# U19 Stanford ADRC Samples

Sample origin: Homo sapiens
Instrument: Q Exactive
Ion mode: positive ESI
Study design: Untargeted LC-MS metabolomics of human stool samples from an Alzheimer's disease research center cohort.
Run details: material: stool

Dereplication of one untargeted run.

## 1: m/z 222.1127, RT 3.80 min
strong (>30%): 58.066 [C3H8N+] 87.044 [C4H7O2+] 119.049 [C8H7O+] 178.123 [C11H16NO+] 222.113 [C12H16NO3+ (precursor)]
medium (5-30%): 59.073 81.070 [C6H9+] 91.054 [C7H7+] 93.070 [C7H9+] 113.964 123.081 [C8H11O+] 135.044 [C8H7O2+] 141.959 155.975 159.969 163.039 [C9H7O3+] 163.112 [C11H15O+] 165.055 [C9H9O3+] 179.126
weak (<5%): 73.029 [C3H5O2+] 79.054 [C6H7+] 89.060 91.892 95.086 [C7H11+] 107.049 [C7H7O+] 107.086 [C8H11+] 109.101 [C8H13+] 111.968 120.053 121.065 [C8H9O+] 140.962 149.060 [C9H9O2+] 149.096 [C10H13O+] 158.972 187.148 205.123
What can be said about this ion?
Ion formula C12H16NO3+; adduct and structure open.

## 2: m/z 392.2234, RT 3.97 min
strong (>30%): 149.024 [C8H5O3+] 164.143 [C11H18N+] 392.222 [C25H30NO3+ (precursor)]
medium (5-30%): 57.070 [C4H9+] 71.086 [C5H11+] 91.892 95.086 150.027 167.034 182.155 [C11H20NO+]
weak (<5%): 71.049 81.070 91.054 93.070 99.044 107.086 109.065 109.101 123.080 127.076 133.101 137.096 139.112 153.091 173.117 173.987 201.111 212.947 278.207 331.988 357.206 369.454
Best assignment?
Formula C25H30NO3, ion [M]+. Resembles Trospium (O=C(OC1CC2CCC(C1)[N+]21CCCC1)C(O)(c1ccccc1)c1ccccc1) but not peak for peak; possibly an isomer. Class: Benzenoids > Benzene and substituted derivatives.

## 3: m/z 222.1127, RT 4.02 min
strong (>30%): 58.066 [C3H8N+] 119.049 [C8H7O+] 178.123 [C11H16NO+] 222.113 [C12H16NO3+ (precursor)]
medium (5-30%): 59.073 91.054 [C7H7+] 93.070 [C7H9+] 113.964 121.065 [C8H9O+] 135.044 [C8H7O2+] 141.959 159.969 163.039 [C9H7O3+] 165.055 [C9H9O3+] 179.126
weak (<5%): 59.069 60.081 [C3H10N+] 73.029 [C3H5O2+] 81.070 [C6H9+] 89.060 95.086 [C7H11+] 111.968 112.967 118.042 120.053 121.101 [C9H13+] 123.081 [C8H11O+] 139.964 147.117 [C11H15+] 155.975 163.112 163.148 165.128 187.148 200.972 205.122
Annotation?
Ion formula C12H16NO3+; adduct and structure open.

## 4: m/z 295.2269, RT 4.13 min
strong (>30%): 90.977 171.138 [C10H19O2+] 209.117 [C12H17O3+]
medium (5-30%): 57.070 [C4H9+] 67.055 [C5H7+] 69.070 [C5H9+] 71.049 [C4H7O+] 81.070 [C6H9+] 83.086 [C6H11+] 93.070 [C7H9+] 95.086 [C7H11+] 97.101 [C7H13+] 99.081 [C6H11O+] 107.086 [C8H11+] 109.065 [C7H9O+] 109.102 [C8H13+] 119.086 [C9H11+] 121.102 [C9H13+] 123.081 [C8H11O+] 125.060 [C7H9O2+] 125.097 [C8H13O+] 127.112 [C8H15O+] 135.081 [C9H11O+] 135.117 [C10H15+] 151.112 [C10H15O+] 158.964 163.112 [C11H15O+] 165.128 [C11H17O+] 172.142 181.122 [C11H17O2+] 191.107 210.121 277.179 277.216 [C18H29O2+] 279.160 295.227 [C18H31O3+ (precursor)]
Identity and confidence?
Ion formula C18H31O3+; adduct and structure open.

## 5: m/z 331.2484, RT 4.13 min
strong (>30%): 95.086 [C7H11+] 149.060 [C9H9O2+] 277.217 [C18H29O2+] 295.227 [C18H31O3+]
medium (5-30%): 67.055 [C5H7+] 69.070 [C5H9+] 71.086 [C5H11+] 79.055 [C6H7+] 81.070 [C6H9+] 83.086 [C6H11+] 85.101 [C6H13+] 93.070 [C7H9+] 97.065 [C6H9O+] 97.101 [C7H13+] 99.081 [C6H11O+] 105.034 [C7H5O+] 107.086 [C8H11+] 109.101 [C8H13+] 113.096 [C7H13O+] 121.102 [C9H13+] 125.097 [C8H13O+] 127.076 133.102 [C10H13+] 135.117 [C10H15+] 137.096 [C9H13O+] 139.112 [C9H15O+] 141.127 147.117 [C11H15+] 155.107 161.133 [C12H17+] 165.128 [C11H17O+] 171.102 185.117 189.113 255.150 296.231
What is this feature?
Level 3: related to FA 18:1;O2, with +O (+15.9949 Da). (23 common, 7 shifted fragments) So [M+H]+ of C18H34O5. The formula is firmer than the structure.

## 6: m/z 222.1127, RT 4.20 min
strong (>30%): 58.066 [C3H8N+] 119.049 [C8H7O+] 178.123 [C11H16NO+] 222.113 [C12H16NO3+ (precursor)]
medium (5-30%): 59.073 91.054 [C7H7+] 93.070 [C7H9+] 113.964 120.053 121.065 [C8H9O+] 135.044 [C8H7O2+] 141.959 159.969 163.039 [C9H7O3+] 165.055 [C9H9O3+] 179.126
weak (<5%): 60.081 [C3H10N+] 73.029 [C3H5O2+] 79.054 [C6H7+] 81.070 [C6H9+] 89.060 99.044 [C5H7O2+] 107.086 [C8H11+] 118.041 121.102 [C9H13+] 123.081 [C8H11O+] 126.128 131.975 140.962 145.101 [C11H13+] 155.975 163.148 164.042 177.957 187.148 200.973
Best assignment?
Ion formula C12H16NO3+; adduct and structure open.

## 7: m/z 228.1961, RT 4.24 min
strong (>30%): 67.055 [C5H7+] 81.070 [C6H9+] 83.086 [C6H11+] 95.086 [C7H11+] 97.101 [C7H13+] 109.101 [C8H13+] 175.148 [C13H19+] 182.097
medium (5-30%): 55.055 [C4H7+] 69.070 [C5H9+] 71.049 [C4H7O+] 93.070 [C7H9+] 96.089 97.065 [C6H9O+] 107.086 [C8H11+] 109.065 [C7H9O+] 111.081 [C7H11O+] 111.117 [C8H15+] 119.086 [C9H11+] 121.101 [C9H13+] 123.081 [C8H11O+] 123.117 [C9H15+] 125.096 [C8H13O+] 133.102 [C10H13+] 135.117 [C10H15+] 137.097 147.117 [C11H15+] 149.060 149.133 [C11H17+] 151.112 [C10H15O+] 151.148 [C11H19+] 165.070 183.100 193.159 [C13H21O+] 212.066 228.196 [C13H26NO2+ (precursor)]
What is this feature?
Ion formula C13H26NO2+; adduct and structure open. Likely class: Fatty Acyls.

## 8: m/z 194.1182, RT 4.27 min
strong (>30%): 135.044 [C8H7O2+] 194.118 [C11H16NO2+ (precursor)]
medium (5-30%): 58.066 [C3H8N+] 73.029 [C3H5O2+] 89.060 93.070 [C7H9+] 130.017 133.086 135.117 [C10H15+] 148.112 [C10H14N+] 149.962
weak (<5%): 59.050 [C3H7O+] 67.054 81.034 [C5H5O+] 81.070 [C6H9+] 91.892 95.085 [C7H11+] 97.065 105.905 107.049 [C7H7O+] 107.086 [C8H11+] 109.959 112.006 125.964 133.101 [C10H13+] 136.048 138.055 [C7H8NO2+] 148.027 149.060 149.133 151.096 153.054 153.949 154.123 159.117 172.978
What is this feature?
Ion formula C11H16NO2+; adduct and structure open.
Chance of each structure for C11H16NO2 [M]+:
(4-carboxyphenyl)methyl-trimethylazanium, C[N+](C)(C)Cc1ccc(C(=O)O)cc1 (0.15)
other (0.85)

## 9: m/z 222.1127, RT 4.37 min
strong (>30%): 58.066 [C3H8N+] 119.049 [C8H7O+] 178.123 [C11H16NO+] 222.113 [C12H16NO3+ (precursor)]
medium (5-30%): 73.029 [C3H5O2+] 91.054 [C7H7+] 93.070 [C7H9+] 108.081 [C7H10N+] 113.964 120.053 121.065 [C8H9O+] 135.044 [C8H7O2+] 141.959 159.969 163.039 [C9H7O3+] 165.055 [C9H9O3+] 179.126
weak (<5%): 59.073 60.081 72.937 79.054 [C6H7+] 81.070 89.060 91.891 107.049 118.042 121.102 135.117 137.964 139.963 140.962 155.975 163.148 171.034 200.973 205.159
What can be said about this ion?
Ion formula C12H16NO3+; adduct and structure open.

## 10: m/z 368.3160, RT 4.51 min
strong (>30%): 163.075 [C10H11O2+] 250.253 [C17H32N+] 350.305 [C22H40NO2+]
medium (5-30%): 61.935 67.055 [C5H7+] 69.070 [C5H9+] 74.060 [C3H8NO+] 77.085 93.070 [C7H9+] 105.034 [C7H5O+] 109.101 [C8H13+] 110.018 116.124 123.117 [C9H15+] 125.952 129.850 149.060 [C9H9O2+] 173.081 180.990 210.222 [C14H28N+] 215.144 251.256 258.028 269.292 327.205 351.310 368.314 [C22H42NO3+ (precursor)]
Identity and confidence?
C22H42NO3+; most likely C22H41NO3 as [M+H]+. No structure assigned.

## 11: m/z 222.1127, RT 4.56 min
strong (>30%): 58.066 [C3H8N+] 119.049 [C8H7O+] 178.123 [C11H16NO+] 222.113 [C12H16NO3+ (precursor)]
medium (5-30%): 91.054 [C7H7+] 93.070 [C7H9+] 113.964 121.065 [C8H9O+] 135.044 [C8H7O2+] 141.959 159.969 163.039 [C9H7O3+] 165.055 [C9H9O3+] 179.126
weak (<5%): 59.073 60.081 [C3H10N+] 73.029 [C3H5O2+] 79.054 [C6H7+] 81.070 89.060 91.892 95.086 109.101 118.042 120.053 123.081 127.122 131.975 135.117 139.964 140.962 155.975 156.983 163.112 163.889 200.973
Annotation?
Ion formula C12H16NO3+; adduct and structure open.

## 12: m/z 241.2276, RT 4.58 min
strong (>30%): 73.040 [C2H5N2O+] 198.222 [C13H28N+] 241.227 [C14H29N2O+ (precursor)]
medium (5-30%): 55.055 [C4H7+] 57.070 [C4H9+] 61.040 69.070 [C5H9+] 71.086 [C5H11+] 83.086 [C6H11+] 97.101 [C7H13+] 123.081 [C8H11O+] 159.969 199.225
weak (<5%): 57.034 [C3H5O+] 62.919 67.055 [C5H7+] 71.050 [C4H7O+] 79.058 85.101 [C6H13+] 90.064 90.896 91.054 [C7H7+] 95.086 [C7H11+] 99.044 99.878 106.951 107.086 [C8H11+] 109.065 [C7H9O+] 111.117 [C8H15+] 130.159 [C8H20N+] 131.975 182.801 191.849 223.170 224.200 [C14H26NO+] 226.082
Which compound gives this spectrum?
C14H29N2O+; most likely C14H28N2O as [M+H]+. No structure assigned.
Chance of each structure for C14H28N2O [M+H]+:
5,5-dipentyl-1,3-diazinan-2-one, CCCCCC1(CCCCC)CNC(=O)NC1 (0.08)
4-undecylimidazolidin-2-one, CCCCCCCCCCCC1CNC(=O)N1 (0.08)
other (0.84)

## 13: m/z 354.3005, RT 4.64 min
strong (>30%): 83.049 [C5H7O+] 236.238 [C16H30N+] 336.290 [C21H38NO2+] 338.306
medium (5-30%): 58.066 [C3H8N+] 60.045 [C2H6NO+] 67.055 [C5H7+] 81.070 [C6H9+] 83.086 [C6H11+] 91.891 95.086 [C7H11+] 99.044 [C5H7O2+] 100.076 [C5H10NO+] 105.034 [C7H5O+] 107.086 [C8H11+] 109.101 [C8H13+] 119.086 [C9H11+] 121.101 [C9H13+] 135.117 [C10H15+] 157.086 [C8H13O3+] 163.075 [C10H11O2+] 163.111 [C11H15O+] 237.241 238.253 [C16H32N+] 278.248 [C18H32NO+] 280.264 [C18H34NO+] 337.294
weak (<5%): 69.070 [C5H9+] 71.086 [C5H11+] 93.070 [C7H9+] 97.013 120.033 218.217 287.112 326.039 337.200
What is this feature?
C21H40NO3+; most likely C21H39NO3 as [M+H]+. No structure assigned.

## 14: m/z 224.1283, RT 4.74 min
strong (>30%): 93.070 [C7H9+] 113.964 165.055 [C9H9O3+] 224.128 [C12H18NO3+ (precursor)]
medium (5-30%): 58.066 [C3H8N+] 60.081 [C3H10N+] 79.054 [C6H7+] 91.054 [C7H7+] 121.065 [C8H9O+] 141.959 149.133 [C11H17+] 159.969
weak (<5%): 72.937 73.029 [C3H5O2+] 81.070 [C6H9+] 84.960 94.073 95.086 [C7H11+] 97.969 109.101 [C8H13+] 111.081 117.980 119.049 [C8H7O+] 131.975 137.964 143.997 153.959 155.975 156.983 161.970 162.008 166.058 177.957 182.190 182.986 200.973
Identity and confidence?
Ion formula C12H18NO3+; adduct and structure open.

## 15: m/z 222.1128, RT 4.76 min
strong (>30%): 58.066 [C3H8N+] 119.049 [C8H7O+] 141.959 178.123 [C11H16NO+] 222.113 [C12H16NO3+ (precursor)]
medium (5-30%): 59.073 91.054 [C7H7+] 93.070 [C7H9+] 113.964 121.065 [C8H9O+] 135.044 [C8H7O2+] 159.969 163.039 [C9H7O3+] 165.055 [C9H9O3+] 179.126
weak (<5%): 60.081 [C3H10N+] 72.937 73.029 [C3H5O2+] 79.055 [C6H7+] 89.060 91.891 112.967 118.042 120.053 131.975 139.964 140.962 147.117 [C11H15+] 155.975 156.983 157.974 158.973 163.112 177.956 182.985 200.973
What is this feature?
Ion formula C12H16NO3+; adduct and structure open.

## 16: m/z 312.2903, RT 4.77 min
strong (>30%): 60.045 [C2H6NO+] 83.049 [C5H7O+] 254.248 [C16H32NO+] 312.290 [C19H38NO2+ (precursor)]
medium (5-30%): 95.086 [C7H11+] 100.076 [C5H10NO+] 212.238 [C14H30N+] 255.252
weak (<5%): 57.070 [C4H9+] 58.066 [C3H8N+] 67.055 [C5H7+] 69.070 [C5H9+] 81.070 [C6H9+] 83.086 [C6H11+] 84.053 85.065 [C5H9O+] 90.977 91.890 91.892 93.070 [C7H9+] 97.101 [C7H13+] 101.060 107.086 109.101 [C8H13+] 111.080 121.101 123.117 [C9H15+] 133.101 135.117 [C10H15+] 137.133 192.912 213.241 236.237 [C16H30N+] 251.005 277.216 294.278
Identity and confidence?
Best ion formula, uncertain: C19H38NO2+.

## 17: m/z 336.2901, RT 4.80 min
strong (>30%): 60.045 [C2H6NO+] 83.049 [C5H7O+] 336.290 [C21H38NO2+ (precursor)]
medium (5-30%): 61.040 67.055 [C5H7+] 69.070 [C5H9+] 79.054 [C6H7+] 80.948 81.070 [C6H9+] 85.029 [C4H5O2+] 90.977 135.117 [C10H15+] 160.974 278.248 [C18H32NO+]
weak (<5%): 50.061 69.011 93.070 [C7H9+] 95.086 [C7H11+] 100.076 [C5H10NO+] 107.085 [C8H11+] 121.101 [C9H13+] 141.872 242.096 276.966 278.226 308.708
What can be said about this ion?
Ion formula C21H38NO2+; adduct and structure open.

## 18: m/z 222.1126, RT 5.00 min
strong (>30%): 58.066 [C3H8N+] 113.964 119.049 [C8H7O+] 178.123 [C11H16NO+] 222.113 [C12H16NO3+ (precursor)]
medium (5-30%): 91.054 [C7H7+] 93.070 [C7H9+] 121.065 [C8H9O+] 135.044 [C8H7O2+] 140.962 141.959 155.975 159.969 163.039 [C9H7O3+] 165.055 [C9H9O3+] 179.126
weak (<5%): 59.069 59.073 60.081 [C3H10N+] 72.937 73.029 [C3H5O2+] 79.054 [C6H7+] 89.060 97.969 107.086 [C8H11+] 111.969 112.967 120.053 123.080 [C8H11O+] 131.974 139.963 149.023 [C8H5O3+] 156.983 158.972 182.985 200.973
Annotation?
Ion formula C12H16NO3+; adduct and structure open.
